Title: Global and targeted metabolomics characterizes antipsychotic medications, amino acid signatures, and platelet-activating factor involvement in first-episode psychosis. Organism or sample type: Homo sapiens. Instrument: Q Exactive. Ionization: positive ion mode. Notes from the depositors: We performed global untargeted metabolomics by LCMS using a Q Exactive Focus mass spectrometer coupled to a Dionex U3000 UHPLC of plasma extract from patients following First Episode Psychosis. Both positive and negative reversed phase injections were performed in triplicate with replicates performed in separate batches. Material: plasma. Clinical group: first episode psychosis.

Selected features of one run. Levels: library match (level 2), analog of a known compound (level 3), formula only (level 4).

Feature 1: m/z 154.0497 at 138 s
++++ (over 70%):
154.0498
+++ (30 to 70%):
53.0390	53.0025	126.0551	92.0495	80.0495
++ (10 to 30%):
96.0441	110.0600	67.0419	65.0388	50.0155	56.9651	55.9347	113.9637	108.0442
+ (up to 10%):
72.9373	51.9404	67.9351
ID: C7H8NO3+; most likely C7H7NO3 as [M+H]+. No structure assigned. Likely class: Pyridines and derivatives. (p = 0.77).
Peak assignments: m/z 50.0155 C4H2+•; m/z 53.0025 C3HO+; m/z 53.0390 C4H5+; m/z 65.0388 C5H5+ (C2H3NO3 lost); m/z 80.0495 C5H6N+ (C2H2O3 lost); m/z 92.0495 C6H6N+ (CH2O3 lost); m/z 96.0441 C5H6NO+ (C2H2O2 lost); m/z 108.0442 C6H6NO+ (CH2O2 lost); m/z 110.0600 C6H8NO+ (CO2 lost); m/z 126.0551 C6H8NO2+ (CO lost); m/z 154.0498 precursor

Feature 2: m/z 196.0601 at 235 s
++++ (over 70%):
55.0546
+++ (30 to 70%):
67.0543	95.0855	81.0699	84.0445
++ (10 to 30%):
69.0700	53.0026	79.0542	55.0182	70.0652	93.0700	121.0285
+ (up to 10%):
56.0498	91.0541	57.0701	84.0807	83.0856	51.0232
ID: C9H10NO4+; most likely C9H9NO4 as [M+H]+. No structure assigned. (p = 0.99).
Peak assignments: m/z 51.0232 C4H3+; m/z 53.0026 C3HO+; m/z 55.0182 C3H3O+; m/z 55.0546 C4H7+; m/z 56.0498 C3H6N+; m/z 67.0543 C5H7+; m/z 79.0542 C6H7+; m/z 81.0699 C6H9+; m/z 84.0445 C4H6NO+; m/z 91.0541 C7H7+; m/z 93.0700 C7H9+; m/z 121.0285 C7H5O2+ (C2H5NO2 lost)

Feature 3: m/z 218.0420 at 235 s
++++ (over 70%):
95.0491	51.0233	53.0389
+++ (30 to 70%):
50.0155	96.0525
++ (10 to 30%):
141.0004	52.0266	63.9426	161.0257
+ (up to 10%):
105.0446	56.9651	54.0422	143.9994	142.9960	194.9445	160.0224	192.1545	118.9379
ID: C9H9NNaO4+; most likely C9H9NO4 as [M+Na]+. No structure assigned. Another ion of the same compound would help confirm this. (p = 0.92).
Peak assignments: m/z 50.0155 C4H2+•; m/z 51.0233 C4H3+; m/z 53.0389 C4H5+; m/z 95.0491 C6H7O+

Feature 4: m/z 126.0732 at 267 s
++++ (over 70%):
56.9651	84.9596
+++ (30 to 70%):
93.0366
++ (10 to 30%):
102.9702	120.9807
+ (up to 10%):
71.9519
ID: No confident match or formula.

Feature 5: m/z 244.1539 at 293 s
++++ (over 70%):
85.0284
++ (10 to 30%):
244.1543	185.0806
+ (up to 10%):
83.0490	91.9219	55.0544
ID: Composition C12H22NO4+; not identified further. Likely class: Fatty Acyls. (p = 1.00).
Peak assignments: m/z 55.0544 C4H7+; m/z 83.0490 C5H7O+; m/z 85.0284 C4H5O2+; m/z 185.0806 C9H13O4+ (C3H9N lost); m/z 244.1543 precursor

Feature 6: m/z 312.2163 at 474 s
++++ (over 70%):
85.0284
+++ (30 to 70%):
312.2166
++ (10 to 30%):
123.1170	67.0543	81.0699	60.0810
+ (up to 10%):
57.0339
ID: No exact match. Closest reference: CAR 10:0 ([M+H]+ 316.2482), shifted by -4.0313 (-H4). That gives C17H29NO4 ([M+H]+). Probably four fewer hydrogens (two more double bonds or rings); the site is not known. The link is tentative.
Peak assignments: m/z 57.0339 C3H5O+; m/z 60.0810 C3H10N+; m/z 67.0543 C5H7+; m/z 81.0699 C6H9+; m/z 85.0284 C4H5O2+; m/z 312.2166 precursor

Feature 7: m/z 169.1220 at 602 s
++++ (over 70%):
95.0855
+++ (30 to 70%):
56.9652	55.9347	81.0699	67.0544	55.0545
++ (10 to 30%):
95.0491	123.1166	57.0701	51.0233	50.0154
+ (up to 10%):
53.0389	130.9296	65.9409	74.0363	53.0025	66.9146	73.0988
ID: Composition C10H17O2+; not identified further. (p = 1.00).
Peak assignments: m/z 50.0154 C4H2+•; m/z 51.0233 C4H3+; m/z 53.0025 C3HO+; m/z 53.0389 C4H5+; m/z 55.0545 C4H7+; m/z 57.0701 C4H9+; m/z 67.0544 C5H7+; m/z 81.0699 C6H9+ (C4H8O2 lost); m/z 95.0491 C6H7O+ (C4H10O lost); m/z 95.0855 C7H11+ (C3H6O2 lost); m/z 123.1166 C9H15+ (CH2O2 lost)

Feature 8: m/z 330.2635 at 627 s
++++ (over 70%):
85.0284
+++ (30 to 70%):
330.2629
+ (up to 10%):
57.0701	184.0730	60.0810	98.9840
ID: Composition C18H36NO4+; not identified further. Likely class: Fatty Acyls. (p = 1.00).
Peak assignments: m/z 57.0701 C4H9+; m/z 60.0810 C3H10N+; m/z 85.0284 C4H5O2+; m/z 330.2629 precursor

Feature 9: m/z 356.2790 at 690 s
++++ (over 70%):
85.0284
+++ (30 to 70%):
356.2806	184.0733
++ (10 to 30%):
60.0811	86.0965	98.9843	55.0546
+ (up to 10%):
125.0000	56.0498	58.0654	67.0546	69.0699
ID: Level 3: CAR 13:1 | C20H37NO4 | [M+H]+.
Peak assignments: m/z 55.0546 C4H7+; m/z 56.0498 C3H6N+; m/z 58.0654 C3H8N+; m/z 60.0811 C3H10N+; m/z 67.0546 C5H7+; m/z 69.0699 C5H9+; m/z 85.0284 C4H5O2+; m/z 86.0965 C5H12N+; m/z 184.0733 C9H12O4+•; m/z 356.2806 precursor

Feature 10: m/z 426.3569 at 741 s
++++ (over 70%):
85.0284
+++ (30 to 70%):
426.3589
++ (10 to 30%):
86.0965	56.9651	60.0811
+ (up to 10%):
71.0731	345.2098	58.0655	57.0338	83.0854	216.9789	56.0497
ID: Composition C25H48NO4+; not identified further. Likely class: Fatty Acyls. (p = 1.00).
Peak assignments: m/z 56.0497 C3H6N+; m/z 57.0338 C3H5O+; m/z 58.0655 C3H8N+; m/z 60.0811 C3H10N+; m/z 83.0854 C6H11+; m/z 85.0284 C4H5O2+; m/z 86.0965 C5H12N+; m/z 426.3589 precursor

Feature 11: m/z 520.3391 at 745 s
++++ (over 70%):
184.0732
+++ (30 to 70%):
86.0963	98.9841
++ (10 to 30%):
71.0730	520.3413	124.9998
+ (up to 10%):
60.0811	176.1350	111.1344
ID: Tentative: LPC 18:2 (C26H50NO7P, [M+H]+). (lysophosphatidylcholine).
Peak assignments: m/z 86.0963 C5H12N+; m/z 98.9841 H4O4P+; m/z 124.9998 C2H6O4P+; m/z 184.0732 C5H15NO4P+; m/z 520.3413 precursor

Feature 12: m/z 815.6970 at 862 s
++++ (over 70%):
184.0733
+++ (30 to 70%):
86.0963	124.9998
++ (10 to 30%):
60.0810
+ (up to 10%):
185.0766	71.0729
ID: Level 3: SM 42:1;O2 | C47H95N2O6P | [M+H]+. Only the total of carbons and double bonds is known.
Peak assignments: m/z 60.0810 C3H10N+; m/z 86.0963 C5H12N+; m/z 124.9998 C2H6O4P+; m/z 184.0733 C5H15NO4P+

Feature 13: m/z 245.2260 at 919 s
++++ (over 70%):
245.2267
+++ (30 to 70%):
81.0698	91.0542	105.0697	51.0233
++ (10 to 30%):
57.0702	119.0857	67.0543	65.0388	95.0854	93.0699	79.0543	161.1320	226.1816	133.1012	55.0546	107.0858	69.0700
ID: Composition C18H29+; not identified further. (p = 1.00).
Peak assignments: m/z 51.0233 C4H3+; m/z 55.0546 C4H7+; m/z 57.0702 C4H9+; m/z 65.0388 C5H5+; m/z 67.0543 C5H7+; m/z 69.0700 C5H9+; m/z 79.0543 C6H7+; m/z 81.0698 C6H9+; m/z 91.0542 C7H7+; m/z 93.0699 C7H9+; m/z 95.0854 C7H11+; m/z 105.0697 C8H9+; m/z 107.0858 C8H11+; m/z 119.0857 C9H11+; m/z 133.1012 C10H13+; m/z 161.1320 C12H17+ (C6H12 lost); m/z 245.2267 precursor
